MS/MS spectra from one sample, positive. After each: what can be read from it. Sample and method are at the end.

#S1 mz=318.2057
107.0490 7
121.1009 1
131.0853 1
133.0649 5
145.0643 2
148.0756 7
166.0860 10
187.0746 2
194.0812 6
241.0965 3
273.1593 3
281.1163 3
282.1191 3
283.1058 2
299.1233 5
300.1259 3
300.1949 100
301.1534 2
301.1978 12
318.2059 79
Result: Ion formula C19H28NO3+; adduct and structure open. Confidence 0.99. Retention time: 3.2 min.
Annotated peaks: 318.2059 = C19H28NO3+ precursor | 300.1949 = C19H26NO2+ loss of H2O | 194.0812 = C10H12NO3+ loss of C9H16 | 166.0860 = C9H12NO2+ loss of C10H16O | 148.0756 = C9H10NO+ loss of C10H18O2 | 133.0649 = C9H9O+ loss of C10H19NO2 | 107.0490 = C7H7O+

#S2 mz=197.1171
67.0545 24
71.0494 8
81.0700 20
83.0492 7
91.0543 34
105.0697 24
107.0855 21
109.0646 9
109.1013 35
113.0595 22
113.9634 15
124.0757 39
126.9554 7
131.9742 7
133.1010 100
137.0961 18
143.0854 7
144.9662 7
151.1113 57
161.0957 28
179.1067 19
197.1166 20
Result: Ion formula C11H17O3+; adduct and structure open. Confidence 1.00. Retention time: 2.9 min.
Annotated peaks: 197.1166 = C11H17O3+ precursor | 179.1067 = C11H15O2+ loss of H2O | 161.0957 = C11H13O+ loss of 2 H2O | 151.1113 = C10H15O+ loss of CH2O2 | 143.0854 = C11H11+ loss of 3 H2O | 137.0961 = C9H13O+ loss of C2H4O2 | 133.1010 = C10H13+ loss of CH2O2 + H2O | 113.0595 = C6H9O2+ loss of C5H8O | 109.1013 = C8H13+ loss of C3H4O3 | 109.0646 = C7H9O+ loss of C4H8O2 | 107.0855 = C8H11+ loss of C3H6O3 | 105.0697 = C8H9+ loss of C3H8O3 | 91.0543 = C7H7+ loss of C4H10O3 | 83.0492 = C5H7O+ loss of C6H10O2 | 81.0700 = C6H9+ loss of C5H8O3 | 71.0494 = C4H7O+ loss of C7H10O2 | 67.0545 = C5H7+ loss of C6H10O3
Ranked candidates for C11H16O3 [M+H]+: Loliolide, CC1(C)CC(O)CC2(C)OC(=O)C=C12: 0.26 | 1-oxacyclododec-9-ene-2,12-dione, O=C1CC=CCCCCCCC(=O)O1: 0.04 | other: 0.70

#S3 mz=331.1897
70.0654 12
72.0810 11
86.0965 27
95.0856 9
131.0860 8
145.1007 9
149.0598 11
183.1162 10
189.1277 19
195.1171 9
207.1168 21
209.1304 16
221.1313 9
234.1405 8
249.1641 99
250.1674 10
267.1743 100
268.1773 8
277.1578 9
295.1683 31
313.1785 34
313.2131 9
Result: Precursor ion composition C20H27O4+; no structure assigned. Retention time: 2.9 min.
Annotated peaks: 313.1785 = C20H25O3+ loss of H2O | 295.1683 = C20H23O2+ loss of 2 H2O | 277.1578 = C20H21O+ loss of 3 H2O | 267.1743 = C19H23O+ loss of CH2O2 + H2O | 249.1641 = C19H21+ loss of CH6O4 | 221.1313 = C17H17+ loss of C3H10O4 | 195.1171 = C15H15+ loss of C5H12O4 | 189.1277 = C13H17O+ loss of C7H10O3 | 183.1162 = C14H15+ loss of C6H12O4 | 149.0598 = C9H9O2+ loss of C11H18O2 | 145.1007 = C11H13+ loss of C9H14O4 | 131.0860 = C10H11+ | 95.0856 = C7H11+

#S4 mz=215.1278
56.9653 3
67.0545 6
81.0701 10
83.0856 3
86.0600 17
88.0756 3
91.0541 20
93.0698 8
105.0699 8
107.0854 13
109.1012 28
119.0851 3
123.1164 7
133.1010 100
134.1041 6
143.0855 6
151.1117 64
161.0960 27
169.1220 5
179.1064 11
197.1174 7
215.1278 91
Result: Ion C11H19O4+, likely [M+H]+ of C11H18O4; structure open. Confidence 0.99. Retention time: 2.9 min.
Annotated peaks: 215.1278 = C11H19O4+ precursor | 197.1174 = C11H17O3+ loss of H2O | 179.1064 = C11H15O2+ loss of 2 H2O | 169.1220 = C10H17O2+ loss of CH2O2 | 161.0960 = C11H13O+ loss of 3 H2O | 151.1117 = C10H15O+ loss of CH2O2 + H2O | 143.0855 = C11H11+ loss of H8O4 | 133.1010 = C10H13+ loss of CH6O4 | 123.1164 = C9H15+ loss of C2H4O4 | 109.1012 = C8H13+ loss of C3H6O4 | 107.0854 = C8H11+ loss of C3H8O4 | 105.0699 = C8H9+ loss of C3H10O4 | 93.0698 = C7H9+ loss of C4H10O4 | 91.0541 = C7H7+ loss of C4H12O4 | 81.0701 = C6H9+ loss of C5H10O4 | 67.0545 = C5H7+ loss of C6H12O4

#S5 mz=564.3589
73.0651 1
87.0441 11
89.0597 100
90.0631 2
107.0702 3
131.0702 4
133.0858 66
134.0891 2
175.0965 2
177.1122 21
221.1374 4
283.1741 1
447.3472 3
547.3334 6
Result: [M+NH4]+, C24H50O13, OCCOCCOCCOCCOCCOCCOCCOCCOCCOCCOCCOCCO, dodecaethylene glycol [level 2]. Belongs to Organooxygen compounds. Retention time: 3.0 min.
Annotated peaks: 547.3334 = C24H51O13+ loss of NH3 | 221.1374 = C10H21O5+ from *CCOCCOCCOCCOCCO | 177.1122 = C8H17O4+ from *CCOCCOCCOCCO | 175.0965 = C8H15O4+ | 133.0858 = C6H13O3+ from *CCOCCOCCO | 131.0702 = C6H11O3+ | 89.0597 = C4H9O2+ from *CCOCCO | 87.0441 = C4H7O2+ | 73.0651 = C4H9O+

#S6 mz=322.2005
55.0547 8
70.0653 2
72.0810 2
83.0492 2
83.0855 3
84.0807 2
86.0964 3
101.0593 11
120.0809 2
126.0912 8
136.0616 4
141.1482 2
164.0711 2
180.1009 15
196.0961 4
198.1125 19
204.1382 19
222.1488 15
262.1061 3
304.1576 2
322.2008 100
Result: Ion formula C18H28NO4+; adduct and structure open. Confidence 0.97. Retention time: 3.0 min.
Annotated peaks: 322.2008 = C18H28NO4+ precursor | 222.1488 = C13H20NO2+ loss of C5H8O2 | 204.1382 = C13H18NO+ loss of C5H10O3 | 198.1125 = C10H16NO3+ loss of C8H12O | 196.0961 = C10H14NO3+ loss of C8H14O | 180.1009 = C10H14NO2+ loss of C8H14O2 | 164.0711 = C9H10NO2+ loss of C9H18O2 | 126.0912 = C7H12NO+ loss of C11H16O3 | 120.0809 = C8H10N+ | 101.0593 = C5H9O2+ | 86.0964 = C5H12N+ | 84.0807 = C5H10N+ | 83.0855 = C6H11+ | 83.0492 = C5H7O+ | 72.0810 = C4H10N+ | 70.0653 = C4H8N+ | 55.0547 = C4H7+

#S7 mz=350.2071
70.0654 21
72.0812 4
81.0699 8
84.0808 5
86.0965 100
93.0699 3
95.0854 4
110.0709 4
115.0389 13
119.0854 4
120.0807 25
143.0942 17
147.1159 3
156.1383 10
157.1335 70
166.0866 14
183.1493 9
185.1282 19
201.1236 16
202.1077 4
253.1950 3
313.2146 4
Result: Ion C18H28N3O4+, likely [M+H]+ of C18H27N3O4; structure open. Class: Polypeptides. Confidence 0.95. Retention time: 2.9 min.
Annotated peaks: 201.1236 = C9H17N2O3+ loss of C9H11NO | 185.1282 = C9H17N2O2+ loss of C9H11NO2 | 183.1493 = C10H19N2O+ loss of C8H9NO3 | 166.0866 = C9H12NO2+ loss of C9H16N2O2 | 157.1335 = C8H17N2O+ loss of C10H11NO3 | 156.1383 = C9H18NO+ loss of C9H10N2O3 | 120.0807 = C8H10N+ | 115.0389 = C5H7O3+ | 86.0965 = C5H12N+ | 84.0808 = C5H10N+ | 81.0699 = C6H9+ | 70.0654 = C4H8N+
Ranked candidates for C18H27N3O4 [M+H]+: Leu-Ala-Phe, CC(C)CC(N)C(=O)NC(C)C(=O)NC(Cc1ccccc1)C(=O)O: 0.08 | Ala-Ile-Phe, CCC(C)C(NC(=O)C(C)N)C(=O)NC(Cc1ccccc1)C(=O)O: 0.04 | other: 0.88

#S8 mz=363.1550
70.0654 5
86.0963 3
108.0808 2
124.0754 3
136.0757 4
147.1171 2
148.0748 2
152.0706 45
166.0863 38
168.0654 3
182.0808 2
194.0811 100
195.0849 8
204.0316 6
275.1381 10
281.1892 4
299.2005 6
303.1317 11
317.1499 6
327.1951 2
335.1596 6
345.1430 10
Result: Ion formula probably C18H23N2O6+. Confidence 0.50. Retention time: 2.9 min.
Annotated peaks: 345.1430 = C18H21N2O5+ loss of H2O | 335.1596 = C17H23N2O5+ loss of CO | 317.1499 = C17H21N2O4+ loss of CH2O2 | 275.1381 = C15H19N2O3+ loss of C3H4O3 | 194.0811 = C10H12NO3+ loss of C8H11NO3 | 166.0863 = C9H12NO2+ loss of C9H11NO4 | 152.0706 = C8H10NO2+ | 136.0757 = C8H10NO+ | 70.0654 = C4H8N+

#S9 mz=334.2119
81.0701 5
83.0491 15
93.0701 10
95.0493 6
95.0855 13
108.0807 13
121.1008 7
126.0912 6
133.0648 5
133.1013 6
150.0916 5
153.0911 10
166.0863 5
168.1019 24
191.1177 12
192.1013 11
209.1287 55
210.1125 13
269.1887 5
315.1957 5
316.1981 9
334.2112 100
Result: Level 4: C18H27N3O3 | [M+H]+. Retention time: 3.1 min.
Annotated peaks: 334.2112 = C18H28N3O3+ precursor | 210.1125 = C11H16NO3+ loss of C7H12N2 | 209.1287 = C11H17N2O2+ loss of C7H11NO | 192.1013 = C11H14NO2+ loss of C7H14N2O | 191.1177 = C11H15N2O+ loss of C7H13NO2 | 168.1019 = C9H14NO2+ loss of C9H14N2O | 166.0863 = C9H12NO2+ loss of C9H16N2O | 153.0911 = C9H13O2+ loss of C9H15N3O | 150.0916 = C9H12NO+ loss of C9H16N2O2 | 133.1013 = C10H13+ | 133.0648 = C9H9O+ | 126.0912 = C7H12NO+ | 121.1008 = C9H13+ | 108.0807 = C7H10N+ | 95.0855 = C7H11+ | 95.0493 = C6H7O+ | 93.0701 = C7H9+ | 83.0491 = C5H7O+ | 81.0701 = C6H9+

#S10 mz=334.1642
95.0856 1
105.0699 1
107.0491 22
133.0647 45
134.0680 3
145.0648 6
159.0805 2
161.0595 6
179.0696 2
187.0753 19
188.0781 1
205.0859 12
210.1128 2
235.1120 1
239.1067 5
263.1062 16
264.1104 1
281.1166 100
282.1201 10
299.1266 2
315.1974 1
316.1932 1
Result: Ion C18H24NO5+, likely [M+NH4]+ of C18H20O5; structure open. Confidence 0.98. Retention time: 3.3 min.
Annotated peaks: 281.1166 = C18H17O3+ loss of 2 H2O + NH3 | 263.1062 = C18H15O2+ loss of H9NO3 | 239.1067 = C16H15O2+ loss of C2H9NO3 | 205.0859 = C12H13O3+ loss of C6H11NO2 | 187.0753 = C12H11O2+ loss of C6H13NO3 | 161.0595 = C10H9O2+ loss of C8H15NO3 | 145.0648 = C10H9O+ loss of C8H15NO4 | 133.0647 = C9H9O+ | 107.0491 = C7H7O+

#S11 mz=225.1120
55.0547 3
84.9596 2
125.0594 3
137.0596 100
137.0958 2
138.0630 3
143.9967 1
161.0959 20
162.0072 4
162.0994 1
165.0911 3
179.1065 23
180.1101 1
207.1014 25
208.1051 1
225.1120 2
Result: Ion C12H17O4+, likely [M+H]+ of C12H16O4; structure open. Confidence 0.97. Retention time: 3.3 min.
Annotated peaks: 225.1120 = C12H17O4+ precursor | 207.1014 = C12H15O3+ loss of H2O | 179.1065 = C11H15O2+ loss of CH2O2 | 161.0959 = C11H13O+ loss of CH2O2 + H2O | 137.0596 = C8H9O2+ loss of C4H8O2

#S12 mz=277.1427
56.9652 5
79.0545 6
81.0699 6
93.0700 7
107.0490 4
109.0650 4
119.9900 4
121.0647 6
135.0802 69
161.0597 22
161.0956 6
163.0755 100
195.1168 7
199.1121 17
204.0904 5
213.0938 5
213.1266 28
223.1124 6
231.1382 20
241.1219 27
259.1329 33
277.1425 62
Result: Ion formula C16H21O4+; adduct and structure open. Confidence 0.99. Retention time: 3.3 min.
Annotated peaks: 277.1425 = C16H21O4+ precursor | 259.1329 = C16H19O3+ loss of H2O | 241.1219 = C16H17O2+ loss of 2 H2O | 231.1382 = C15H19O2+ loss of CH2O2 | 223.1124 = C16H15O+ loss of 3 H2O | 213.1266 = C15H17O+ loss of CH2O2 + H2O | 199.1121 = C14H15O+ loss of C2H6O3 | 195.1168 = C15H15+ loss of CH6O4 | 163.0755 = C10H11O2+ loss of C6H10O2 | 161.0956 = C11H13O+ loss of C5H8O3 | 161.0597 = C10H9O2+ loss of C6H12O2 | 135.0802 = C9H11O+ loss of C7H10O3 | 121.0647 = C8H9O+ loss of C8H12O3 | 109.0650 = C7H9O+ loss of C9H12O3 | 93.0700 = C7H9+ loss of C9H12O4 | 81.0699 = C6H9+ loss of C10H12O4 | 79.0545 = C6H7+ loss of C10H14O4

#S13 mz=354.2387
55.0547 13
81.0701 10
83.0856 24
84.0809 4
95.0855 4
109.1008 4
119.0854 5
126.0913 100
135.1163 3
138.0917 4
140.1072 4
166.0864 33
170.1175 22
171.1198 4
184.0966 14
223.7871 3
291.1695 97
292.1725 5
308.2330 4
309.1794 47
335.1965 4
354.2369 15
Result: Ion formula C18H32N3O4+; adduct and structure open. Confidence 0.96. Retention time: 3.3 min.
Annotated peaks: 354.2369 = C18H32N3O4+ precursor | 309.1794 = C16H25N2O4+ loss of C2H7N | 291.1695 = C16H23N2O3+ loss of C2H9NO | 184.0966 = C9H14NO3+ loss of C9H18N2O | 170.1175 = C9H16NO2+ loss of C9H16N2O2 | 166.0864 = C9H12NO2+ loss of C9H20N2O2 | 138.0917 = C8H12NO+ | 126.0913 = C7H12NO+ | 119.0854 = C9H11+ | 84.0809 = C5H10N+ | 83.0856 = C6H11+ | 81.0701 = C6H9+ | 55.0547 = C4H7+

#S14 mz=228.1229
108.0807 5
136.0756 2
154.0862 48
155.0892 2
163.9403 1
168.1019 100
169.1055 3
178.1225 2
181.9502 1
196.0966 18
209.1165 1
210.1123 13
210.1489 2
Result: Ion C11H18NO4+, likely [M+H]+ of C11H17NO4; structure open. Confidence 0.91. Retention time: 3.1 min.
Annotated peaks: 210.1123 = C11H16NO3+ loss of H2O | 196.0966 = C10H14NO3+ loss of CH4O | 168.1019 = C9H14NO2+ loss of C2H4O2 | 154.0862 = C8H12NO2+ loss of C3H6O2 | 108.0807 = C7H10N+ loss of C4H8O4

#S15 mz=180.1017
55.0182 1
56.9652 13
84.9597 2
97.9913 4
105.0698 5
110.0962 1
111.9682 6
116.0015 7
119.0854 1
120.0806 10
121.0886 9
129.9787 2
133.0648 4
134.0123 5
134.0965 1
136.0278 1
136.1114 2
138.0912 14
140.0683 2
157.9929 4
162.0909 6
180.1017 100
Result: Ion formula C10H14NO2+; adduct and structure open. May be an in-source fragment. Confidence 0.99. Retention time: 3.0 min.
Annotated peaks: 180.1017 = C10H14NO2+ precursor | 162.0909 = C10H12NO+ loss of H2O | 138.0912 = C8H12NO+ loss of C2H2O | 136.1114 = C9H14N+ loss of CO2 | 134.0965 = C9H12N+ loss of CH2O2 | 133.0648 = C9H9O+ loss of CH5NO | 121.0886 = C8H11N+• | 120.0806 = C8H10N+ loss of C2H4O2 | 119.0854 = C9H11+ loss of CH3NO2 | 110.0962 = C7H12N+ loss of C3H2O2 | 105.0698 = C8H9+ loss of C2H5NO2 | 55.0182 = C3H3O+ loss of C7H11NO

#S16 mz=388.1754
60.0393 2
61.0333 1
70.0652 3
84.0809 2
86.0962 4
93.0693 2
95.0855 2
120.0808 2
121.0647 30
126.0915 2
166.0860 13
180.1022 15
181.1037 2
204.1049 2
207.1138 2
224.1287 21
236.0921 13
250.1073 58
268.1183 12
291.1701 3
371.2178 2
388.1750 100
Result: Ion formula C21H26NO6+; adduct and structure open. Confidence 0.90. Retention time: 3.0 min.
Annotated peaks: 388.1750 = C21H26NO6+ precursor | 268.1183 = C13H18NO5+ loss of C8H8O | 250.1073 = C13H16NO4+ loss of C8H10O2 | 236.0921 = C12H14NO4+ loss of C9H12O2 | 224.1287 = C12H18NO3+ loss of C9H8O3 | 180.1022 = C10H14NO2+ | 166.0860 = C9H12NO2+ | 121.0647 = C8H9O+ | 86.0962 = C5H12N+ | 84.0809 = C5H10N+ | 70.0652 = C4H8N+

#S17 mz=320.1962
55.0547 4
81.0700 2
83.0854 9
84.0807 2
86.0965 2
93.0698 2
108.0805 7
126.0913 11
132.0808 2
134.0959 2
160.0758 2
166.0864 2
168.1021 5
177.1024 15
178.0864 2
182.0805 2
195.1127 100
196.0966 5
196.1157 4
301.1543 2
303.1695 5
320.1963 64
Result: Ion formula probably C17H26N3O3+. This ion alone may not settle the call. Confidence 0.64. Retention time: 3.0 min.
Annotated peaks: 320.1963 = C17H26N3O3+ precursor | 303.1695 = C17H23N2O3+ loss of NH3 | 196.0966 = C10H14NO3+ loss of C7H12N2 | 195.1127 = C10H15N2O2+ loss of C7H11NO | 177.1024 = C10H13N2O+ loss of C7H13NO2 | 168.1021 = C9H14NO2+ loss of C8H12N2O | 126.0913 = C7H12NO+ loss of C10H14N2O2 | 108.0805 = C7H10N+ | 83.0854 = C6H11+ | 55.0547 = C4H7+

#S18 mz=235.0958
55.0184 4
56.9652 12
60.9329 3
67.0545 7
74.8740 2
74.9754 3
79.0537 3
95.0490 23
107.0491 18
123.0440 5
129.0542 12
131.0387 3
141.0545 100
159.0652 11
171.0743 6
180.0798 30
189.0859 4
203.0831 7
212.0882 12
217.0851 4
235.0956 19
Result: Ion C13H15O4+, likely [M+H]+ of C13H14O4; structure open. Confidence 0.94. Retention time: 2.9 min.
Annotated peaks: 235.0956 = C13H15O4+ precursor | 159.0652 = C7H11O4+ loss of C6H4 | 141.0545 = C7H9O3+ loss of C6H6O | 129.0542 = C6H9O3+ loss of C7H6O | 123.0440 = C7H7O2+ loss of C6H8O2 | 107.0491 = C7H7O+ loss of C6H8O3 | 95.0490 = C6H7O+ loss of C7H8O3 | 67.0545 = C5H7+ loss of C8H8O4

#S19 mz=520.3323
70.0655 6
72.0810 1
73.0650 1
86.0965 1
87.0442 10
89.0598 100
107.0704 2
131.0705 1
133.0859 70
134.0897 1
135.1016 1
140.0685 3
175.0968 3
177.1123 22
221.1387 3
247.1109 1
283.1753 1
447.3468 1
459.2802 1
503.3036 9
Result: Ion formula C22H50NO12+; adduct and structure open. Class: Organooxygen compounds. Confidence 0.98. Retention time: 2.9 min.
Annotated peaks: 503.3036 = C22H47O12+ loss of NH3 | 177.1123 = C8H17O4+ | 133.0859 = C6H13O3+ | 89.0598 = C4H9O2+ | 87.0442 = C4H7O2+

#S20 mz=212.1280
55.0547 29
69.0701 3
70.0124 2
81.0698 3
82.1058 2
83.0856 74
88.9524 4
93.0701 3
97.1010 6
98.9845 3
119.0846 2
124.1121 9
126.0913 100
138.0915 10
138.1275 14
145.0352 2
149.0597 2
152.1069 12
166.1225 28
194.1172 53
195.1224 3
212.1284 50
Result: Ion C11H18NO3+, likely [M+H]+ of C11H17NO3; structure open. Confidence 0.85. Retention time: 3.2 min.
Annotated peaks: 212.1284 = C11H18NO3+ precursor | 194.1172 = C11H16NO2+ loss of H2O | 166.1225 = C10H16NO+ loss of CH2O2 | 152.1069 = C9H14NO+ loss of C2H4O2 | 138.1275 = C9H16N+ loss of C2H2O3 | 138.0915 = C8H12NO+ loss of C3H6O2 | 126.0913 = C7H12NO+ loss of C4H6O2 | 124.1121 = C8H14N+ loss of C3H4O3 | 97.1010 = C7H13+ loss of C4H5NO3 | 83.0856 = C6H11+ loss of C5H7NO3 | 55.0547 = C4H7+ loss of C7H11NO3

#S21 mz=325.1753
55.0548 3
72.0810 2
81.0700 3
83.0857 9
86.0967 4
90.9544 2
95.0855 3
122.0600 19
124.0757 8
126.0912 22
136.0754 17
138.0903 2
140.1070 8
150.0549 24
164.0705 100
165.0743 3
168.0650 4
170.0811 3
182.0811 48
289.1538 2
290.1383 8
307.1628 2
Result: Ion formula probably C16H25N2O5+. This ion alone may not settle the call. Confidence 0.68. Retention time: 3.1 min.
Annotated peaks: 290.1383 = C16H20NO4+ loss of H2O + NH3 | 182.0811 = C9H12NO3+ loss of C7H13NO2 | 164.0705 = C9H10NO2+ loss of C7H15NO3 | 150.0549 = C8H8NO2+ loss of C8H17NO3 | 140.1070 = C8H14NO+ loss of C8H11NO4 | 136.0754 = C8H10NO+ loss of C8H15NO4 | 126.0912 = C7H12NO+ loss of C9H13NO4 | 124.0757 = C7H10NO+ | 122.0600 = C7H8NO+ | 86.0967 = C5H12N+ | 83.0857 = C6H11+

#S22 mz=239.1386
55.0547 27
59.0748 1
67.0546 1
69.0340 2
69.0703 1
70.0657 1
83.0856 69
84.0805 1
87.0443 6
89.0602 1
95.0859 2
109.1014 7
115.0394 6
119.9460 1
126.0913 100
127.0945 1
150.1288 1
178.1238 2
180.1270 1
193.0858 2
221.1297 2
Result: Ion formula probably C12H19N2O3+. Confidence 0.82. Retention time: 3.2 min.
Annotated peaks: 126.0913 = C7H12NO+ loss of C5H7NO2 | 115.0394 = C5H7O3+ loss of C7H12N2 | 109.1014 = C8H13+ loss of C4H6N2O3 | 87.0443 = C4H7O2+ loss of C8H12N2O | 83.0856 = C6H11+ loss of C6H8N2O3 | 55.0547 = C4H7+ loss of C8H12N2O3

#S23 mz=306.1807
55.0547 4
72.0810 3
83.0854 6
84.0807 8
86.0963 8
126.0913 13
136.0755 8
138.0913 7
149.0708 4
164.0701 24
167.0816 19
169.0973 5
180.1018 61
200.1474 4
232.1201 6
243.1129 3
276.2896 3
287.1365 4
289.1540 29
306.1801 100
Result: Ion formula C16H24N3O3+; adduct and structure open. Confidence 0.98. Retention time: 2.9 min.
Annotated peaks: 306.1801 = C16H24N3O3+ precursor | 289.1540 = C16H21N2O3+ loss of NH3 | 243.1129 = C14H15N2O2+ loss of C2H9NO | 180.1018 = C10H14NO2+ loss of C6H10N2O | 169.0973 = C8H13N2O2+ loss of C8H11NO | 167.0816 = C8H11N2O2+ loss of C8H13NO | 164.0701 = C9H10NO2+ loss of C7H14N2O | 149.0708 = C8H9N2O+ loss of C8H15NO2 | 138.0913 = C8H12NO+ loss of C8H12N2O2 | 136.0755 = C8H10NO+ loss of C8H14N2O2 | 126.0913 = C7H12NO+ loss of C9H12N2O2 | 86.0963 = C5H12N+ | 84.0807 = C5H10N+ | 83.0854 = C6H11+ | 72.0810 = C4H10N+ | 55.0547 = C4H7+

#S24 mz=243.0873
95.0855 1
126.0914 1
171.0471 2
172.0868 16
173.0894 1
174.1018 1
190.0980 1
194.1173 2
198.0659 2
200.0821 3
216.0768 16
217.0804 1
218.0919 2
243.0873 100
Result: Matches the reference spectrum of lumichrome. Formula C12H10N4O2, ion [M+H]+, structure Cc1cc2nc3nc(O)nc(O)c3nc2cc1C. Regioisomers cannot be ruled out by MS2. Retention time: 3.2 min.
Annotated peaks: 243.0873 = C12H11N4O2+ precursor | 216.0768 = C11H10N3O2+ loss of HCN | 200.0821 = C11H10N3O+ loss of HNCO | 198.0659 = C11H8N3O+ loss of CH3NO | 172.0868 = C10H10N3+ loss of C2HNO2

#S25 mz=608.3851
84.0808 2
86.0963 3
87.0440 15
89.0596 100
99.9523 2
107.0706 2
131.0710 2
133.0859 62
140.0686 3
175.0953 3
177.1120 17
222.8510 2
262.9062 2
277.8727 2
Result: HO-PEG13-OH, OCCOCCOCCOCCOCCOCCOCCOCCOCCOCCOCCOCCOCCO; C26H54O14, [M+NH4]+. No standard was run. Confidence 0.97. Retention time: 3.1 min.
Annotated peaks: 177.1120 = C8H17O4+ from *CCOCCOCCOCCO | 133.0859 = C6H13O3+ from *CCOCCOCCO | 89.0596 = C4H9O2+ from *CCOCCO | 87.0440 = C4H7O2+
Ranked candidates for C26H54O14 [M+NH4]+: HO-PEG13-OH, OCCOCCOCCOCCOCCOCCOCCOCCOCCOCCOCCOCCOCCO: 0.97 | other: 0.03

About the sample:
Sample origin: Rattus norvegicus
Instrument: maXis
Material: feces
Method: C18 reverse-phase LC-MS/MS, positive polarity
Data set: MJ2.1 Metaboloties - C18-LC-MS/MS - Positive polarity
